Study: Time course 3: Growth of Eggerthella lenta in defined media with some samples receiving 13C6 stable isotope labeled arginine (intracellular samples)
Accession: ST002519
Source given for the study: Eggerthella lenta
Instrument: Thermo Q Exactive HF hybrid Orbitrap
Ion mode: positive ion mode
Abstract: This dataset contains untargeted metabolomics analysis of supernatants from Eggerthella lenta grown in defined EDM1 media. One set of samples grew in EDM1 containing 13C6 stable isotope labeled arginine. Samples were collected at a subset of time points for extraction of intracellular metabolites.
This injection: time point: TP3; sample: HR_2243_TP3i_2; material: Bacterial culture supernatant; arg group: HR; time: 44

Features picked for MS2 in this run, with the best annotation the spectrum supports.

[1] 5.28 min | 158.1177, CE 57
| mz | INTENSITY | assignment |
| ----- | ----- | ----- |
| 141.0006 | 49 |  |
| 112.1122 | 6 | C7H14N+ (loss of CH2O2) |
| 105.0448 | 36 |  |
| 95.0492 | 100 | C6H7O+ (loss of C2H9NO) |
| 81.0336 | 8 | C5H5O+ (loss of C3H11NO) |
| 77.0387 | 19 | C6H5+ (loss of C2H11NO2) |
| 55.0181 | 4 |  |
| 53.0389 | 68 | C4H5+ |
| 51.0232 | 10 | C4H3+ |
| 50.0154 | 6 |  |
Annotation: Composition C8H16NO2+; not identified further. Confidence 0.98.

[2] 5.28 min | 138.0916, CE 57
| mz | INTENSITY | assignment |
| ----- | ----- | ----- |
| 138.0917 | 100 | C8H12NO+ (precursor) |
| 121.0397 | 26 |  |
| 110.0601 | 41 | C6H8NO+ (loss of C2H4) |
| 109.0523 | 47 | C6H7NO+• |
| 93.0448 | 11 |  |
| 72.9370 | 13 |  |
| 65.0390 | 13 | C5H5+ (loss of C3H7NO) |
| 56.9424 | 15 |  |
| 55.9346 | 14 |  |
Annotation: C8H12NO+; most likely C8H11NO as [M+H]+. No structure assigned. Confidence 0.95.

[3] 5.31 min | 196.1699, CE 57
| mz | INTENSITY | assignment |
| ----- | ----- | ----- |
| 196.1698 | 100 | C12H22NO+ (precursor) |
| 178.1595 | 1 | C12H20N+ (loss of H2O) |
| 161.1323 | 1 | C12H17+ (loss of H2O + NH3) |
| 149.1326 | 1 | C11H17+ (loss of CH5NO) |
| 119.0851 | 1 | C9H11+ (loss of C3H11NO) |
| 109.1007 | 1 | C8H13+ (loss of C4H9NO) |
| 107.0859 | 1 | C8H11+ (loss of C4H11NO) |
| 105.0704 | 1 | C8H9+ (loss of C4H13NO) |
| 98.0964 | 1 | C6H12N+ (loss of C6H10O) |
| 98.0601 | 1 | C5H8NO+ (loss of C7H14) |
| 97.0650 | 1 | C6H9O+ (loss of C6H13N) |
| 95.0857 | 6 | C7H11+ |
| 93.0699 | 2 | C7H9+ |
| 91.0544 | 2 | C7H7+ |
| 84.0807 | 2 | C5H10N+ |
| 84.0445 | 5 | C4H6NO+ |
| 83.0855 | 2 | C6H11+ |
| 81.0700 | 8 | C6H9+ |
| 79.0544 | 3 | C6H7+ |
| 70.0650 | 2 | C4H8N+ |
| 69.0701 | 4 | C5H9+ |
| 67.0544 | 10 | C5H7+ |
| 65.0387 | 1 | C5H5+ |
| 56.0497 | 1 | C3H6N+ |
| 55.0545 | 9 | C4H7+ |
| 55.0181 | 1 | C3H3O+ |
| 53.0388 | 1 | C4H5+ |
Annotation: C12H22NO+; most likely C12H21NO as [M+H]+. No structure assigned. Confidence 0.74.
Possible structures for C12H21NO [M+H]+ (probability): 5-[(E)-oct-1-enyl]pyrrolidin-2-one, CCCCCCC=CC1CCC(=O)N1, p=0.16 | other, p=0.84

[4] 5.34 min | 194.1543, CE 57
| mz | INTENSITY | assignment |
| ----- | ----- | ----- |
| 194.1543 | 100 | C12H20NO+ (precursor) |
| 188.9243 | 1 |  |
| 176.1435 | 1 | C12H18N+ (loss of H2O) |
| 107.0856 | 1 | C8H11+ (loss of C4H9NO) |
| 105.0698 | 1 | C8H9+ (loss of C4H11NO) |
| 98.0600 | 2 | C5H8NO+ (loss of C7H12) |
| 96.0809 | 1 | C6H10N+ (loss of C6H10O) |
| 95.0858 | 1 | C7H11+ (loss of C5H9NO) |
| 95.0493 | 1 | C6H7O+ (loss of C6H13N) |
| 93.0701 | 2 | C7H9+ |
| 91.0544 | 2 | C7H7+ |
| 84.0810 | 2 | C5H10N+ |
| 84.0445 | 2 | C4H6NO+ |
| 82.0651 | 1 | C5H8N+ |
| 81.0700 | 2 | C6H9+ |
| 79.0543 | 2 | C6H7+ |
| 70.0653 | 3 | C4H8N+ |
| 67.0544 | 4 | C5H7+ |
| 65.0387 | 1 | C5H5+ |
| 56.0497 | 1 | C3H6N+ |
| 55.0546 | 1 | C4H7+ |
| 55.0181 | 1 | C3H3O+ |
Annotation: C12H20NO+; most likely C12H19NO as [M+H]+. No structure assigned. Confidence 0.86.
Possible structures for C12H19NO [M+H]+ (probability): 1-azatricyclo[7.3.1.05,13]tridecan-2-one, O=C1CCC2CCCC3CCCN1C32, p=0.15 | 4-methyl-9-azatricyclo[7.3.0.03,5]dodecan-8-one, CC1C2CCC(=O)N3CCCC3CC12, p=0.06 | C=CCC1CCCC(=O)N2CCCC12, p=0.05 | other, p=0.74

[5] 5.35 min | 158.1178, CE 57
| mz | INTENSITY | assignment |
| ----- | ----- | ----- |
| 141.0007 | 47 |  |
| 112.1123 | 6 | C7H14N+ (loss of CH2O2) |
| 105.0449 | 37 |  |
| 95.0493 | 100 | C6H7O+ (loss of C2H9NO) |
| 81.0336 | 8 | C5H5O+ (loss of C3H11NO) |
| 77.0387 | 18 | C6H5+ (loss of C2H11NO2) |
| 55.0182 | 4 |  |
| 53.0389 | 65 | C4H5+ |
| 51.0233 | 13 | C4H3+ |
| 50.0154 | 5 |  |
Annotation: Composition C8H16NO2+; not identified further. Confidence 0.98.

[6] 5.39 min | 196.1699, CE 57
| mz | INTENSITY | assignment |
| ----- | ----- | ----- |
| 196.1699 | 100 | C12H22NO+ (precursor) |
| 178.1590 | 1 | C12H20N+ (loss of H2O) |
| 161.1325 | 1 | C12H17+ (loss of H2O + NH3) |
| 119.0856 | 1 | C9H11+ (loss of C3H11NO) |
| 109.1012 | 1 | C8H13+ (loss of C4H9NO) |
| 105.0700 | 1 | C8H9+ (loss of C4H13NO) |
| 97.0649 | 1 | C6H9O+ (loss of C6H13N) |
| 95.0858 | 4 | C7H11+ |
| 93.0700 | 1 | C7H9+ |
| 91.0543 | 1 | C7H7+ |
| 84.0810 | 1 | C5H10N+ |
| 84.0446 | 4 | C4H6NO+ |
| 83.0855 | 1 | C6H11+ |
| 81.0700 | 5 | C6H9+ |
| 79.0545 | 2 | C6H7+ |
| 70.0653 | 1 | C4H8N+ |
| 69.0701 | 2 | C5H9+ |
| 67.0544 | 6 | C5H7+ |
| 65.0388 | 1 | C5H5+ |
| 56.0497 | 1 | C3H6N+ |
| 55.0545 | 6 | C4H7+ |
| 55.0182 | 1 | C3H3O+ |
| 53.0389 | 1 | C4H5+ |
Annotation: C12H22NO+; most likely C12H21NO as [M+H]+. No structure assigned. Confidence 0.75.
Possible structures for C12H21NO [M+H]+ (probability): 5-[(E)-oct-1-enyl]pyrrolidin-2-one, CCCCCCC=CC1CCC(=O)N1, p=0.16 | other, p=0.84

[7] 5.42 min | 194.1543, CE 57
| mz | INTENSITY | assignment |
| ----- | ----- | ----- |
| 194.1542 | 100 | C12H20NO+ (precursor) |
| 188.9248 | 1 |  |
| 176.1436 | 1 | C12H18N+ (loss of H2O) |
| 170.9137 | 1 |  |
| 138.0919 | 1 | C8H12NO+ (loss of C4H8) |
| 110.0967 | 1 | C7H12N+ (loss of C5H8O) |
| 107.0853 | 1 | C8H11+ (loss of C4H9NO) |
| 107.0490 | 1 | C7H7O+ (loss of C5H13N) |
| 105.0701 | 1 | C8H9+ (loss of C4H11NO) |
| 98.0602 | 3 | C5H8NO+ (loss of C7H12) |
| 96.0808 | 1 | C6H10N+ (loss of C6H10O) |
| 95.0855 | 2 | C7H11+ (loss of C5H9NO) |
| 95.0492 | 1 | C6H7O+ (loss of C6H13N) |
| 93.0700 | 3 | C7H9+ |
| 91.0545 | 2 | C7H7+ |
| 84.0809 | 2 | C5H10N+ |
| 84.0445 | 2 | C4H6NO+ |
| 82.0651 | 1 | C5H8N+ |
| 81.0700 | 5 | C6H9+ |
| 79.0543 | 3 | C6H7+ |
| 70.0653 | 5 | C4H8N+ |
| 69.0700 | 1 | C5H9+ |
| 67.0544 | 6 | C5H7+ |
| 56.0497 | 1 | C3H6N+ |
| 55.0546 | 2 | C4H7+ |
| 55.0181 | 2 | C3H3O+ |
| 53.0388 | 1 | C4H5+ |
Annotation: C12H20NO+; most likely C12H19NO as [M+H]+. No structure assigned. Confidence 0.86.
Possible structures for C12H19NO [M+H]+ (probability): 1-azatricyclo[7.3.1.05,13]tridecan-2-one, O=C1CCC2CCCC3CCCN1C32, p=0.15 | 4-methyl-9-azatricyclo[7.3.0.03,5]dodecan-8-one, CC1C2CCC(=O)N3CCCC3CC12, p=0.06 | C=CCC1CCCC(=O)N2CCCC12, p=0.05 | other, p=0.74

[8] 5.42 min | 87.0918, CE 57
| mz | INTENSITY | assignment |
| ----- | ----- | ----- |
| 87.0919 | 100 | C4H11N2+ (precursor) |
| 70.0653 | 41 | C4H8N+ (loss of NH3) |
| 59.0606 | 4 | C2H7N2+ (loss of C2H4) |
Annotation: C4H11N2+; most likely C4H10N2 as [M+H]+. No structure assigned. Confidence 0.90.
Possible structures for C4H10N2 [M+H]+ (probability): Piperazine, C1CNCCN1, p=0.14 | pyrrolidin-3-amine, NC1CCNC1, p=0.08 | butanimidamide, CCCC(=N)N, p=0.04 | other, p=0.74

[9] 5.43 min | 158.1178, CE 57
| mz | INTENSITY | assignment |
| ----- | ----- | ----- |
| 141.0007 | 47 |  |
| 112.1122 | 6 | C7H14N+ (loss of CH2O2) |
| 105.0449 | 36 |  |
| 95.0493 | 100 | C6H7O+ (loss of C2H9NO) |
| 81.0336 | 7 | C5H5O+ (loss of C3H11NO) |
| 77.0387 | 17 | C6H5+ (loss of C2H11NO2) |
| 55.0181 | 3 |  |
| 53.0389 | 68 | C4H5+ |
| 51.0233 | 10 | C4H3+ |
| 50.0154 | 5 |  |
Annotation: Composition C8H16NO2+; not identified further. Confidence 0.98.

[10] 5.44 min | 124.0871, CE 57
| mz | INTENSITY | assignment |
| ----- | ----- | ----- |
| 124.0871 | 100 | C6H10N3+ (precursor) |
| 107.0607 | 2 | C6H7N2+ (loss of NH3) |
| 104.9011 | 1 |  |
| 96.0441 | 1 |  |
| 84.0445 | 1 |  |
| 83.0605 | 19 | C4H7N2+ (loss of C2H3N) |
| 80.0488 | 1 |  |
| 66.0339 | 2 | C4H4N+ (loss of C2H6N2) |
Annotation: Composition C6H10N3+; not identified further. Likely class: Diazines. Confidence 1.00.

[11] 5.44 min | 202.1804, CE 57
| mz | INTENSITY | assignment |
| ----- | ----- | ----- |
| 202.1804 | 100 | C11H24NO2+ (precursor) |
| 174.0917 | 15 |  |
| 159.0678 | 2 |  |
| 145.0886 | 3 |  |
| 144.0810 | 2 |  |
| 131.0729 | 2 |  |
| 123.1172 | 2 | C9H15+ (loss of C2H9NO2) |
| 102.0915 | 51 | C5H12NO+ |
| 85.0650 | 9 | C5H9O+ |
| 84.0809 | 10 | C5H10N+ tetrahydropyridinium (piperidine type) |
| 81.0699 | 4 | C6H9+ |
| 72.9371 | 2 |  |
| 62.0603 | 18 | C2H8NO+ |
| 58.0655 | 5 | C3H8N+ |
| 57.0701 | 4 | C4H9+ |
| 55.9347 | 2 |  |
Annotation: C11H23NO2, seen as [M+H]+. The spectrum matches 4-Hydroxy-1-(2-hydroxyethyl)-2,2,6,6-tetramethylpiperidine, CC1(C)CC(O)CC(C)(C)N1CCO (MSI level 2).

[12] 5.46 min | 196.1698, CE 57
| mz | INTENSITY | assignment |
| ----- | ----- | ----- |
| 196.1699 | 100 | C12H22NO+ (precursor) |
| 178.1574 | 1 |  |
| 149.1319 | 1 | C11H17+ (loss of CH5NO) |
| 133.1013 | 1 | C10H13+ (loss of C2H9NO) |
| 119.0860 | 1 | C9H11+ (loss of C3H11NO) |
| 107.0855 | 1 | C8H11+ (loss of C4H11NO) |
| 105.0701 | 1 | C8H9+ (loss of C4H13NO) |
| 98.0962 | 1 | C6H12N+ (loss of C6H10O) |
| 98.0602 | 1 | C5H8NO+ (loss of C7H14) |
| 97.1011 | 1 | C7H13+ (loss of C5H9NO) |
| 97.0651 | 1 | C6H9O+ (loss of C6H13N) |
| 95.0857 | 4 | C7H11+ |
| 93.0700 | 1 | C7H9+ |
| 91.0542 | 1 | C7H7+ |
| 84.0809 | 1 | C5H10N+ |
| 84.0445 | 4 | C4H6NO+ |
| 83.0856 | 1 | C6H11+ |
| 81.0700 | 6 | C6H9+ |
| 79.0544 | 3 | C6H7+ |
| 70.0652 | 1 | C4H8N+ |
| 69.0701 | 3 | C5H9+ |
| 67.0544 | 6 | C5H7+ |
| 65.0389 | 1 | C5H5+ |
| 56.0498 | 1 | C3H6N+ |
| 55.0546 | 6 | C4H7+ |
| 55.0181 | 1 | C3H3O+ |
| 53.0389 | 1 | C4H5+ |
Annotation: C12H22NO+; most likely C12H21NO as [M+H]+. No structure assigned. Confidence 0.74.
Possible structures for C12H21NO [M+H]+ (probability): 5-[(E)-oct-1-enyl]pyrrolidin-2-one, CCCCCCC=CC1CCC(=O)N1, p=0.16 | other, p=0.84
